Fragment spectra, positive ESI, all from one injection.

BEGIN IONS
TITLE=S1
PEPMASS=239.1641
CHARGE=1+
123.081 999 C8H11O+
175.112 877 C12H15O+
95.086 697 C7H11+
179.107 598 C11H15O2+
133.101 552 C10H13+
221.153 525 C14H21O2+
221.117 514
107.050 500 C7H7O+
203.107 493
193.123 492 C12H17O2+
END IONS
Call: Composition C14H23O3+; not identified further. Estimated probability 0.99. Observed at 11.1 min.

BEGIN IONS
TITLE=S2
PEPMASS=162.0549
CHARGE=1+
118.065 999 C8H8N+
162.055 680 C9H8NO2+ precursor
144.045 130 C9H6NO+
116.050 50 C8H6N+
91.055 35 C7H7+
134.060 25 C8H8NO+
119.069 22
118.098 12
END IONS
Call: [M+H]+, C9H7NO2, C(=O)(O)c1c[nH]c2ccccc12, Indole-3-carboxylic acid [level 2]. Compound class: Indoles and derivatives. Observed at 11.1 min.

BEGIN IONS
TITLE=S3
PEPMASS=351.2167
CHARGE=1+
333.207 999 C20H29O4+
297.185 506 C20H25O2+
315.196 464 C20H27O3+
251.128 321 C14H19O4+
269.190 310 C19H25O+
121.101 226 C9H13+
251.180 196 C19H23+
107.086 174 C8H11+
95.086 144 C7H11+
81.071 115 C6H9+
END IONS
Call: Composition C20H31O5+; not identified further. Estimated probability 1.00. Observed at 11.2 min.

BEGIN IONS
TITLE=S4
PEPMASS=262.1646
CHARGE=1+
169.086 999 C9H13O3+
163.112 259 C11H15O+
227.128 226 C12H19O4+
181.123 223 C11H17O2+
167.107 203 C10H15O2+
107.086 184 C8H11+
191.107 118 C12H15O2+
209.118 108 C12H17O3+
121.102 81 C9H13+
185.118 69 C10H17O3+
END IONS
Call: Ion C12H24NO5+, likely [M+NH4]+ of C12H20O5; structure open. Estimated probability 0.98. Observed at 11.2 min.

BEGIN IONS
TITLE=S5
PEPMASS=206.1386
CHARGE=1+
189.112 999 C9H17O4+
125.096 697 C8H13O+
171.102 526 C9H15O3+
97.102 329 C7H13+
175.039 256
160.076 180
119.050 151
188.072 151
147.044 143
83.086 99 C6H11+
END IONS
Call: Ion C9H20NO4+, likely [M+NH4]+ of C9H16O4; structure open. Estimated probability 0.97. Observed at 11.2 min.
Possible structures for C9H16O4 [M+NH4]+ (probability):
  28% Azelaic acid, O=C(O)CCCCCCCC(=O)O
  72% not listed

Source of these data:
Organism: Mus musculus
MS platform: Q-Exactive
Study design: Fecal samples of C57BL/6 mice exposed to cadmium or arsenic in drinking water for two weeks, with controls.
Material: feces
Strain: C57BL/6
Medium: drinking water
Time: 2 weeks exposure
Method: nanoLC Q-Exactive positive DDA
Data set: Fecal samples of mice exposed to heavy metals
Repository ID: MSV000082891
